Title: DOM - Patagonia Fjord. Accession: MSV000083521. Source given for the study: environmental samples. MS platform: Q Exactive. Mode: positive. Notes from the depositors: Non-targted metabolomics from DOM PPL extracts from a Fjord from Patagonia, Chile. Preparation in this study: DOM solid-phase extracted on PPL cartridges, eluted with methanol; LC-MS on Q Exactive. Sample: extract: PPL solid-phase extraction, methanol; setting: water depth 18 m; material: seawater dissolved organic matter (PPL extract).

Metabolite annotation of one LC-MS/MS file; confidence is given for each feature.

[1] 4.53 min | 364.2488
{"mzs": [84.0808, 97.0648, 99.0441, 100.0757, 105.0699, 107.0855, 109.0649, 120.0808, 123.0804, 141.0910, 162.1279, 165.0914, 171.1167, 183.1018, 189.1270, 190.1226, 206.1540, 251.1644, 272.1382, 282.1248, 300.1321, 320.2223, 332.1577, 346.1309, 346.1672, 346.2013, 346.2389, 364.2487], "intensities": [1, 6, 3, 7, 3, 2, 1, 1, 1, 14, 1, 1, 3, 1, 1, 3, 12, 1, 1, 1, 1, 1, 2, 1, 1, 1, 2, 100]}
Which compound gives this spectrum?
Ion formula C21H34NO4+; adduct and structure open. Estimated probability 0.99.
Annotated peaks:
84.0808 C5H10N+
97.0648 C6H9O+
99.0441 C5H7O2+
100.0757 C5H10NO+
105.0699 C8H9+
107.0855 C8H11+
109.0649 C7H9O+
120.0808 C8H10N+
141.0910 C8H13O2+
162.1279 C11H16N+
165.0914 C10H13O2+ (loss of C11H21NO2)
171.1167 C13H15+ (loss of C8H19NO4)
183.1018 C10H15O3+ (loss of C11H19NO)
189.1270 C13H17O+ (loss of C8H17NO3)
190.1226 C12H16NO+ (loss of C9H18O3)
206.1540 C13H20NO+ (loss of C8H14O3)
251.1644 C15H23O3+ (loss of C6H11NO)
320.2223 C19H30NO3+ (loss of C2H4O)
364.2487 C21H34NO4+ precursor

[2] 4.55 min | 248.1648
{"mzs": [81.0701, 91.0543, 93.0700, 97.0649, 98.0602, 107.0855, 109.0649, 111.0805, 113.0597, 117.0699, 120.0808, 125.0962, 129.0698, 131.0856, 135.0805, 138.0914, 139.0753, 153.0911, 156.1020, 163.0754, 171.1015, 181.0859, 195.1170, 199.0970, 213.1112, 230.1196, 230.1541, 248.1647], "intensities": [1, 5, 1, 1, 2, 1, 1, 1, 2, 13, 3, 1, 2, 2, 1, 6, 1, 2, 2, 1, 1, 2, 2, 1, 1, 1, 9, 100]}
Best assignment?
Likely formula C15H21NO2 ([M+H]+, ion C15H22NO2+). Estimated probability 0.89.
Annotated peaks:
81.0701 C6H9+ (loss of C9H13NO2)
91.0543 C7H7+ (loss of C8H15NO2)
93.0700 C7H9+ (loss of C8H13NO2)
97.0649 C6H9O+ (loss of C9H13NO)
98.0602 C5H8NO+ (loss of C10H14O)
107.0855 C8H11+ (loss of C7H11NO2)
109.0649 C7H9O+ (loss of C8H13NO)
111.0805 C7H11O+ (loss of C8H11NO)
113.0597 C6H9O2+ (loss of C9H13N)
117.0699 C9H9+ (loss of C6H13NO2)
120.0808 C8H10N+ (loss of C7H12O2)
125.0962 C8H13O+ (loss of C7H9NO)
129.0698 C10H9+ (loss of C5H13NO2)
131.0856 C10H11+ (loss of C5H11NO2)
135.0805 C9H11O+ (loss of C6H11NO)
138.0914 C8H12NO+ (loss of C7H10O)
139.0753 C8H11O2+ (loss of C7H11N)
153.0911 C9H13O2+ (loss of C6H9N)
156.1020 C8H14NO2+ (loss of C7H8)
163.0754 C10H11O2+ (loss of C5H11N)
195.1170 C15H15+ (loss of 2 H2O + NH3)
230.1541 C15H20NO+ (loss of H2O)
248.1647 C15H22NO2+ precursor

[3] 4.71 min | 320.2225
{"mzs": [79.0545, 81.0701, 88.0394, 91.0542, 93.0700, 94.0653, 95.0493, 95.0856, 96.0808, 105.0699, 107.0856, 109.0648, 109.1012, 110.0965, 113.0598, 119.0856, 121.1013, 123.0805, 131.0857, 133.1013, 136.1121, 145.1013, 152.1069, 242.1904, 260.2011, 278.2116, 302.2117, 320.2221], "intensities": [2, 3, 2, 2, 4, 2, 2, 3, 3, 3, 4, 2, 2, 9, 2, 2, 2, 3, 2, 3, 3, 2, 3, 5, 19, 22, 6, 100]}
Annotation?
Ion formula C19H30NO3+; adduct and structure open. Estimated probability 1.00.
Annotated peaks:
79.0545 C6H7+
81.0701 C6H9+
88.0394 C3H6NO2+
91.0542 C7H7+
93.0700 C7H9+
94.0653 C6H8N+
95.0493 C6H7O+
95.0856 C7H11+
96.0808 C6H10N+
105.0699 C8H9+
107.0856 C8H11+
109.0648 C7H9O+
109.1012 C8H13+
110.0965 C7H12N+
113.0598 C6H9O2+
119.0856 C9H11+
131.0857 C10H11+ (loss of C9H19NO3)
136.1121 C9H14N+ (loss of C10H16O3)
145.1013 C11H13+ (loss of C8H17NO3)
152.1069 C9H14NO+ (loss of C10H16O2)
242.1904 C17H24N+ (loss of C2H6O3)
260.2011 C17H26NO+ (loss of C2H4O2)
278.2116 C17H28NO2+ (loss of C2H2O)
302.2117 C19H28NO2+ (loss of H2O)
320.2221 C19H30NO3+ precursor

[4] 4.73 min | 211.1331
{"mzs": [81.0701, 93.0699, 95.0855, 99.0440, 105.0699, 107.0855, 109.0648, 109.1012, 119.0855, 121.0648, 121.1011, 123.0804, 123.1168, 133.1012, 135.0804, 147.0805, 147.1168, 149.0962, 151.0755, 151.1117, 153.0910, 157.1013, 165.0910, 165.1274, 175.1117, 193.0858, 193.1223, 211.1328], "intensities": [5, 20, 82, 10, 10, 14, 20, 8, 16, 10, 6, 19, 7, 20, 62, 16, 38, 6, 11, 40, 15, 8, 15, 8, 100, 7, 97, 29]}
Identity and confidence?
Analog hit: Methyl jasmonate | CCC=CCC1C(=O)CCC1CC(=O)OC | [M+H]+ | delta -14.0157 | -CH2. So [M+H]+ of C12H18O3. Treat the relationship as a lead only.
Annotated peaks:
81.0701 C6H9+ (loss of C6H10O3)
93.0699 C7H9+ (loss of C5H10O3)
95.0855 C7H11+ (loss of C5H8O3)
105.0699 C8H9+ (loss of C4H10O3)
107.0855 C8H11+ (loss of C4H8O3)
109.0648 C7H9O+ (loss of C5H10O2)
109.1012 C8H13+ (loss of C4H6O3)
119.0855 C9H11+ (loss of C3H8O3)
123.1168 C9H15+ (loss of C3H4O3)
135.0804 C9H11O+ (loss of C3H8O2)
147.1168 C11H15+ (loss of CH2O2 + H2O)
149.0962 C10H13O+ (loss of C2H6O2)
151.0755 C9H11O2+ (loss of C3H8O)
151.1117 C10H15O+ (loss of C2H4O2)
165.0910 C10H13O2+ (loss of C2H6O)
165.1274 C11H17O+ (loss of CH2O2)
175.1117 C12H15O+ (loss of 2 H2O)
193.1223 C12H17O2+ (loss of H2O)
211.1328 C12H19O3+ precursor

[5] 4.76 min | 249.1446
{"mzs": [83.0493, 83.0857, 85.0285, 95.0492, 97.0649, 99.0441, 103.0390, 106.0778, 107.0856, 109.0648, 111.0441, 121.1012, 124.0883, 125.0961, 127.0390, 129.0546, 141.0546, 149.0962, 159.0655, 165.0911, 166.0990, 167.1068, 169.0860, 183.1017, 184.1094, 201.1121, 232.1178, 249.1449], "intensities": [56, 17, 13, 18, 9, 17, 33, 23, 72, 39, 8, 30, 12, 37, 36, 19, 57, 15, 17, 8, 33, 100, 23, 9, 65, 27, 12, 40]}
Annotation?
Best formula C10H20N2O5 as [M+H]+; not identified further.
Annotated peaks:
83.0493 C5H7O+ (loss of C5H14N2O4)
83.0857 C6H11+ (loss of C4H10N2O5)
85.0285 C4H5O2+ (loss of C6H16N2O3)
95.0492 C6H7O+ (loss of C4H14N2O4)
97.0649 C6H9O+ (loss of C4H12N2O4)
99.0441 C5H7O2+ (loss of C5H14N2O3)
103.0390 C4H7O3+ (loss of C6H14N2O2)
106.0778 C8H10+•
107.0856 C8H11+ (loss of C2H10N2O5)
109.0648 C7H9O+ (loss of C3H12N2O4)
111.0441 C6H7O2+ (loss of C4H14N2O3)
125.0961 C8H13O+ (loss of C2H8N2O4)
127.0390 C6H7O3+ (loss of C4H14N2O2)
129.0546 C6H9O3+ (loss of C4H12N2O2)
141.0546 C7H9O3+ (loss of C3H12N2O2)
159.0655 C7H11O4+ (loss of C3H10N2O)
169.0860 C9H13O3+ (loss of CH8N2O2)
232.1178 C10H18NO5+ (loss of NH3)
249.1449 C10H21N2O5+ precursor

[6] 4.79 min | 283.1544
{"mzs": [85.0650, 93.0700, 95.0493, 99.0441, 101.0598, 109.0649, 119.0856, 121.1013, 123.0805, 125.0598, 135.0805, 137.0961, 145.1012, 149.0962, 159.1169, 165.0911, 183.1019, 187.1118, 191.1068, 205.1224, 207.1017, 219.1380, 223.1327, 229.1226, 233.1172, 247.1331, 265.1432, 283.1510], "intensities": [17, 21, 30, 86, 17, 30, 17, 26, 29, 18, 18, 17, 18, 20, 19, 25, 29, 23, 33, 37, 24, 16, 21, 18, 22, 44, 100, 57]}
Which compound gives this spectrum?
Unassigned.

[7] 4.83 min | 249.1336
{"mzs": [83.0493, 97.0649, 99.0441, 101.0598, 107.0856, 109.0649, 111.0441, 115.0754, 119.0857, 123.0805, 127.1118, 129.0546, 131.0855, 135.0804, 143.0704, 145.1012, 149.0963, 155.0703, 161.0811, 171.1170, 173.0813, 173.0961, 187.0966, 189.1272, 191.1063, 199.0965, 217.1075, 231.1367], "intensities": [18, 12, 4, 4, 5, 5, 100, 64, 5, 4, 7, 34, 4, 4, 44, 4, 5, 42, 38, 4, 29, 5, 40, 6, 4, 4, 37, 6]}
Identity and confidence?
Likely formula C11H20O6 ([M+H]+, ion C11H21O6+). Estimated probability 0.98.
Annotated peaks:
83.0493 C5H7O+ (loss of C6H14O5)
97.0649 C6H9O+ (loss of C5H12O5)
101.0598 C5H9O2+ (loss of C6H12O4)
107.0856 C8H11+ (loss of C3H10O6)
109.0649 C7H9O+ (loss of C4H12O5)
111.0441 C6H7O2+ (loss of C5H14O4)
115.0754 C6H11O2+ (loss of C5H10O4)
119.0857 C9H11+ (loss of C2H10O6)
127.1118 C8H15O+ (loss of C3H6O5)
129.0546 C6H9O3+ (loss of C5H12O3)
135.0804 C9H11O+ (loss of C2H10O5)
143.0704 C7H11O3+ (loss of C4H10O3)
149.0963 C10H13O+ (loss of CH8O5)
155.0703 C8H11O3+ (loss of C3H10O3)
161.0811 C7H13O4+ (loss of C4H8O2)
173.0813 C8H13O4+ (loss of C3H8O2)
187.0966 C9H15O4+ (loss of C2H6O2)
199.0965 C10H15O4+ (loss of CH6O2)
217.1075 C10H17O5+ (loss of CH4O)
Chance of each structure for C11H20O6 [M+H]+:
6-O-[2-(2-hydroxyethoxy)ethyl] 1-O-methyl hexanedioate, COC(=O)CCCCC(=O)OCCOCCO (in silico) 0.13
O=C(O)CCCCCC(=O)OCCOCCO (in silico) 0.04
not listed 0.83

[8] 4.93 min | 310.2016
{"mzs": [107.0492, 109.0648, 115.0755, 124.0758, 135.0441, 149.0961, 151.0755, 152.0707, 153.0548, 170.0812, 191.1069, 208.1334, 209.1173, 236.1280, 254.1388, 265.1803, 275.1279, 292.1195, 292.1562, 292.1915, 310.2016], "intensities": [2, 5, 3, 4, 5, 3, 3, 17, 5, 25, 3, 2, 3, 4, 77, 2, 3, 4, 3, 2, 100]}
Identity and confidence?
Likely formula C17H27NO4 ([M+H]+, ion C17H28NO4+). Estimated probability 0.78.
Annotated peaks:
109.0648 C7H9O+
124.0758 C7H10NO+ (loss of C10H18O3)
135.0441 C8H7O2+ (loss of C9H21NO2)
152.0707 C8H10NO2+ (loss of C9H18O2)
153.0548 C8H9O3+ (loss of C9H19NO)
170.0812 C8H12NO3+ (loss of C9H16O)
236.1280 C13H18NO3+ (loss of C4H10O)
254.1388 C13H20NO4+ (loss of C4H8)
310.2016 C17H28NO4+ precursor

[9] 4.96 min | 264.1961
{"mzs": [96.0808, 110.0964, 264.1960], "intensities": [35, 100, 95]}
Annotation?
Ion formula C16H26NO2+; adduct and structure open. Estimated probability 0.99.
Annotated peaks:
96.0808 C6H10N+ (loss of C10H16O2)
110.0964 C7H12N+ (loss of C9H14O2)
264.1960 C16H26NO2+ precursor

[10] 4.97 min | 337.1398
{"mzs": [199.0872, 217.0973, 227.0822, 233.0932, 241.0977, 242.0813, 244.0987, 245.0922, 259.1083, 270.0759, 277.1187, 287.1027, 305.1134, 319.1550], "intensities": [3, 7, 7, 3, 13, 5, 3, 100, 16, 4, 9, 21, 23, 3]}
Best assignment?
Ion formula C16H21N2O6+; adduct and structure open. Estimated probability 0.94.
Annotated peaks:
217.0973 C12H13N2O2+ (loss of C4H8O4)
227.0822 C13H11N2O2+ (loss of C3H10O4)
241.0977 C14H13N2O2+ (loss of C2H8O4)
242.0813 C14H12NO3+ (loss of C2H9NO3)
245.0922 C13H13N2O3+ (loss of C3H8O3)
259.1083 C14H15N2O3+ (loss of C2H6O3)
270.0759 C15H12NO4+ (loss of CH9NO2)
277.1187 C14H17N2O4+ (loss of C2H4O2)
287.1027 C15H15N2O4+ (loss of CH6O2)
305.1134 C15H17N2O5+ (loss of CH4O)

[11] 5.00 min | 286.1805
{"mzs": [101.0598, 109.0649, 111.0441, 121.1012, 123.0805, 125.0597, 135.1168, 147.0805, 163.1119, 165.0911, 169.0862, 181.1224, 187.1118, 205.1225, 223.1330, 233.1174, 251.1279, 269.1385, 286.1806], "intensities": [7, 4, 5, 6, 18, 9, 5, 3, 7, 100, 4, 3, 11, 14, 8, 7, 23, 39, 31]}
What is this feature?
Ion formula C18H24NO2+; adduct and structure open. Estimated probability 0.98.
Annotated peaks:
101.0598 C5H9O2+ (loss of C13H15N)
111.0441 C6H7O2+ (loss of C12H17N)
125.0597 C7H9O2+ (loss of C11H15N)
135.1168 C10H15+ (loss of C8H9NO2)
163.1119 C11H15O+ (loss of C7H9NO)
165.0911 C10H13O2+ (loss of C8H11N)
187.1118 C13H15O+ (loss of C5H9NO)
205.1225 C13H17O2+ (loss of C5H7N)
286.1806 C18H24NO2+ precursor

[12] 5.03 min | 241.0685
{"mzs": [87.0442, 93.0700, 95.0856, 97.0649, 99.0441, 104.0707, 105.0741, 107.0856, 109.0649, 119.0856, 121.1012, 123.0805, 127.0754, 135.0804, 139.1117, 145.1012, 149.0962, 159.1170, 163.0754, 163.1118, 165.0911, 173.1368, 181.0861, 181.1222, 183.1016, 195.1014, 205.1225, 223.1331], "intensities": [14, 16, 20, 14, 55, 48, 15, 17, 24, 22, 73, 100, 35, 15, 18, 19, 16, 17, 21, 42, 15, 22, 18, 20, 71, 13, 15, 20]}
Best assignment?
Likely formula C9H14O6 ([M+Na]+, ion C9H14NaO6+). Estimated probability 0.97.
Annotated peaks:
87.0442 C4H7O2+ (loss of C5H7NaO4)
93.0700 C7H9+ (loss of C2H5NaO6)
95.0856 C7H11+ (loss of C2H3NaO6)
97.0649 C6H9O+ (loss of C3H5NaO5)
99.0441 C5H7O2+ (loss of C4H7NaO4)
109.0649 C7H9O+ (loss of C2H5NaO5)
127.0754 C7H11O2+ (loss of C2H3NaO4)
Chance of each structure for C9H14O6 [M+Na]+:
triacetin, CC(=O)OCC(COC(C)=O)OC(C)=O 0.19
1,1-diacetyloxypropan-2-yl acetate, CC(=O)OC(C)C(OC(C)=O)OC(C)=O 0.08
not listed 0.73

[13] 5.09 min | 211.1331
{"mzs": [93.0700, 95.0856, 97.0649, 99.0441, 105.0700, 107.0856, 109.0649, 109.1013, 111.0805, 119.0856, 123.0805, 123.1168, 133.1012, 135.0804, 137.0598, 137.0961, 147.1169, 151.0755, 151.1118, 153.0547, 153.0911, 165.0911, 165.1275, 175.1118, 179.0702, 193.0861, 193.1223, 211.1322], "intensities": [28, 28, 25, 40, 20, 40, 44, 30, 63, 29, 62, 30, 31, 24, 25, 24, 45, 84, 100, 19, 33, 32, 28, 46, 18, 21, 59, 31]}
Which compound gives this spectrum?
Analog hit: 9-Epiblumenol B | CC1=CC(=O)CC(C)(C)C1(O)CCC(C)O | [M+H-H2O]+ | delta +1.9793 | +O -CH2. Ion formula C12H19O3+. The scaffold is a hypothesis.
Annotated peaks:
93.0700 C7H9+ (loss of C5H10O3)
95.0856 C7H11+ (loss of C5H8O3)
97.0649 C6H9O+ (loss of C6H10O2)
105.0700 C8H9+ (loss of C4H10O3)
107.0856 C8H11+ (loss of C4H8O3)
109.0649 C7H9O+ (loss of C5H10O2)
109.1013 C8H13+ (loss of C4H6O3)
111.0805 C7H11O+ (loss of C5H8O2)
119.0856 C9H11+ (loss of C3H8O3)
123.1168 C9H15+ (loss of C3H4O3)
135.0804 C9H11O+ (loss of C3H8O2)
137.0598 C8H9O2+ (loss of C4H10O)
137.0961 C9H13O+ (loss of C3H6O2)
147.1169 C11H15+ (loss of CH2O2 + H2O)
151.0755 C9H11O2+ (loss of C3H8O)
151.1118 C10H15O+ (loss of C2H4O2)
153.0911 C9H13O2+ (loss of C3H6O)
165.1275 C11H17O+ (loss of CH2O2)
175.1118 C12H15O+ (loss of 2 H2O)
193.1223 C12H17O2+ (loss of H2O)
211.1322 C12H19O3+ precursor

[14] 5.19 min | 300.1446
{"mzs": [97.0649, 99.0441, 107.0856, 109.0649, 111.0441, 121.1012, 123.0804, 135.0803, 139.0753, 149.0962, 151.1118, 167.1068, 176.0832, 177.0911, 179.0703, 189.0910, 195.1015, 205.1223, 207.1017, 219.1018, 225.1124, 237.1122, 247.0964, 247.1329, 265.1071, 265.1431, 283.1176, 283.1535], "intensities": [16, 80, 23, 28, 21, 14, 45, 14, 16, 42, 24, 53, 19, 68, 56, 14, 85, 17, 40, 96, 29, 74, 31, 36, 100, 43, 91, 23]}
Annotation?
Likely formula C14H18O6 ([M+NH4]+, ion C14H22NO6+). Estimated probability 0.96.
Annotated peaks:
97.0649 C6H9O+
99.0441 C5H7O2+
107.0856 C8H11+ (loss of C6H11NO6)
109.0649 C7H9O+ (loss of C7H13NO5)
111.0441 C6H7O2+ (loss of C8H15NO4)
135.0803 C9H11O+ (loss of C5H11NO5)
139.0753 C8H11O2+ (loss of C6H11NO4)
149.0962 C10H13O+ (loss of C4H9NO5)
151.1118 C10H15O+ (loss of C4H7NO5)
167.1068 C10H15O2+ (loss of C4H7NO4)
176.0832 C11H12O2+•
177.0911 C11H13O2+ (loss of C3H9NO4)
179.0703 C10H11O3+ (loss of C4H11NO3)
189.0910 C12H13O2+ (loss of C2H9NO4)
195.1015 C11H15O3+ (loss of C3H7NO3)
205.1223 C13H17O2+ (loss of CH5NO4)
207.1017 C12H15O3+ (loss of C2H7NO3)
219.1018 C13H15O3+ (loss of CH7NO3)
225.1124 C12H17O4+ (loss of C2H5NO2)
237.1122 C13H17O4+ (loss of CH5NO2)
247.0964 C14H15O4+ (loss of 2 H2O + NH3)
265.1071 C14H17O5+ (loss of H2O + NH3)
283.1176 C14H19O6+ (loss of NH3)

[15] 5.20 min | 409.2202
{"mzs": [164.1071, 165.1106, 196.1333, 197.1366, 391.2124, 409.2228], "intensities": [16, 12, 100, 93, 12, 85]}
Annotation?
No confident match or formula.

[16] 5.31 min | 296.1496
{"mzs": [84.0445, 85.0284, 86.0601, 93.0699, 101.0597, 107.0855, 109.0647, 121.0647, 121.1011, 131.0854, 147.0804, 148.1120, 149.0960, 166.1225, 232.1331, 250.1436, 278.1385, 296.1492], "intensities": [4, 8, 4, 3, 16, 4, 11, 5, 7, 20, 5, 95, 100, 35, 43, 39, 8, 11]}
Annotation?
Likely formula C15H21NO5 ([M+H]+, ion C15H22NO5+). Estimated probability 0.82.
Annotated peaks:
85.0284 C4H5O2+
101.0597 C5H9O2+ (loss of C10H13NO3)
109.0647 C7H9O+ (loss of C8H13NO4)
121.0647 C8H9O+ (loss of C7H13NO4)
131.0854 C10H11+ (loss of C5H11NO5)
147.0804 C10H11O+ (loss of C5H11NO4)
148.1120 C10H14N+ (loss of C5H8O5)
149.0960 C10H13O+ (loss of C5H9NO4)
166.1225 C10H16NO+ (loss of C5H6O4)
232.1331 C14H18NO2+ (loss of CH2O2 + H2O)
250.1436 C14H20NO3+ (loss of CH2O2)
278.1385 C15H20NO4+ (loss of H2O)
296.1492 C15H22NO5+ precursor
Chance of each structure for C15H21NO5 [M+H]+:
CC(NC(CCC(=O)O)C(=O)O)=C1C(=O)CC2C1C2(C)C (in silico) 0.10
not listed 0.90

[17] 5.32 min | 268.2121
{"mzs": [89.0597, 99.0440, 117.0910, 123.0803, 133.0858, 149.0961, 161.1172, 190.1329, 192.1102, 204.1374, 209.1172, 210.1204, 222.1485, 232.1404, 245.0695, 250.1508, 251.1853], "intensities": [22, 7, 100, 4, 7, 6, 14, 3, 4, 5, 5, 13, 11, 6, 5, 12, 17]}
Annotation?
Likely formula C12H26O5 ([M+NH4]+, ion C12H30NO5+). Class: Organooxygen compounds. Estimated probability 0.94.
Annotated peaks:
89.0597 C4H9O2+ (loss of C8H21NO3)
99.0440 C5H7O2+ (loss of C7H23NO3)
117.0910 C6H13O2+ (loss of C6H17NO3)
251.1853 C12H27O5+ (loss of NH3)
Chance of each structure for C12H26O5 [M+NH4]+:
3,6,9,12,15-Pentaoxaheptadecane, CCOCCOCCOCCOCCOCC 0.27
not listed 0.73

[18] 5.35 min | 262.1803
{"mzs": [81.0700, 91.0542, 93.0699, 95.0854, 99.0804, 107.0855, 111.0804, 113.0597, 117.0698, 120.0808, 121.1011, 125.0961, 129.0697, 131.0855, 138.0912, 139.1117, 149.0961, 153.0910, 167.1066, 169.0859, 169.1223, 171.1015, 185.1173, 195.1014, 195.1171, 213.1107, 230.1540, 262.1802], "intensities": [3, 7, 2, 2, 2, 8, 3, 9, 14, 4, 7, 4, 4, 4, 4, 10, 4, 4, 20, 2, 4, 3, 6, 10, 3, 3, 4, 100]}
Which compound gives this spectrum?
Ion formula C16H24NO2+; adduct and structure open. Estimated probability 0.99.
Annotated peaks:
81.0700 C6H9+ (loss of C10H15NO2)
91.0542 C7H7+ (loss of C9H17NO2)
93.0699 C7H9+ (loss of C9H15NO2)
95.0854 C7H11+ (loss of C9H13NO2)
99.0804 C6H11O+ (loss of C10H13NO)
107.0855 C8H11+ (loss of C8H13NO2)
111.0804 C7H11O+ (loss of C9H13NO)
113.0597 C6H9O2+ (loss of C10H15N)
117.0698 C9H9+ (loss of C7H15NO2)
120.0808 C8H10N+ (loss of C8H14O2)
125.0961 C8H13O+ (loss of C8H11NO)
129.0697 C10H9+ (loss of C6H15NO2)
131.0855 C10H11+ (loss of C6H13NO2)
138.0912 C8H12NO+ (loss of C8H12O)
139.1117 C9H15O+ (loss of C7H9NO)
149.0961 C10H13O+ (loss of C6H11NO)
153.0910 C9H13O2+ (loss of C7H11N)
167.1066 C10H15O2+ (loss of C6H9N)
169.1223 C10H17O2+ (loss of C6H7N)
195.1171 C15H15+ (loss of CH9NO2)
230.1540 C15H20NO+ (loss of CH4O)
262.1802 C16H24NO2+ precursor

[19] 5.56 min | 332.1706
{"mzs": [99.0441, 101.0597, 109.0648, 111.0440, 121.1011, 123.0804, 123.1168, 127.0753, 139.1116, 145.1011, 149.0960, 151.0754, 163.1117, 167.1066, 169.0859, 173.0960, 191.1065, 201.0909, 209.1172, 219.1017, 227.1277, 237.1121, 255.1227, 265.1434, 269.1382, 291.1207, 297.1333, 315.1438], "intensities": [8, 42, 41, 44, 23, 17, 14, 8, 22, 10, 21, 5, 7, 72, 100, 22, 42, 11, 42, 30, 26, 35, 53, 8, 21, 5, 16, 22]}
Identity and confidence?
Likely formula C15H22O7 ([M+NH4]+, ion C15H26NO7+). Estimated probability 0.94.
Annotated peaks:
99.0441 C5H7O2+
101.0597 C5H9O2+
109.0648 C7H9O+
111.0440 C6H7O2+
123.1168 C9H15+
127.0753 C7H11O2+
139.1116 C9H15O+ (loss of C6H11NO6)
145.1011 C11H13+ (loss of C4H13NO7)
149.0960 C10H13O+ (loss of C5H13NO6)
151.0754 C9H11O2+ (loss of C6H15NO5)
163.1117 C11H15O+ (loss of C4H11NO6)
167.1066 C10H15O2+ (loss of C5H11NO5)
169.0859 C9H13O3+ (loss of C6H13NO4)
173.0960 C12H13O+ (loss of C3H13NO6)
191.1065 C12H15O2+ (loss of C3H11NO5)
201.0909 C13H13O2+ (loss of C2H13NO5)
209.1172 C12H17O3+ (loss of C3H9NO4)
219.1017 C13H15O3+ (loss of C2H11NO4)
227.1277 C12H19O4+ (loss of C3H7NO3)
237.1121 C13H17O4+ (loss of C2H9NO3)
255.1227 C13H19O5+ (loss of C2H7NO2)
269.1382 C14H21O5+ (loss of CH5NO2)
297.1333 C15H21O6+ (loss of H2O + NH3)
315.1438 C15H23O7+ (loss of NH3)

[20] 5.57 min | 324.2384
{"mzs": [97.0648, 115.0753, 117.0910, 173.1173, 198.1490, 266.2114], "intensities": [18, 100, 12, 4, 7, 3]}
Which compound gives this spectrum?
Likely formula C15H30O6 ([M+NH4]+, ion C15H34NO6+). Estimated probability 0.97.
Annotated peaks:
97.0648 C6H9O+
115.0753 C6H11O2+
117.0910 C6H13O2+
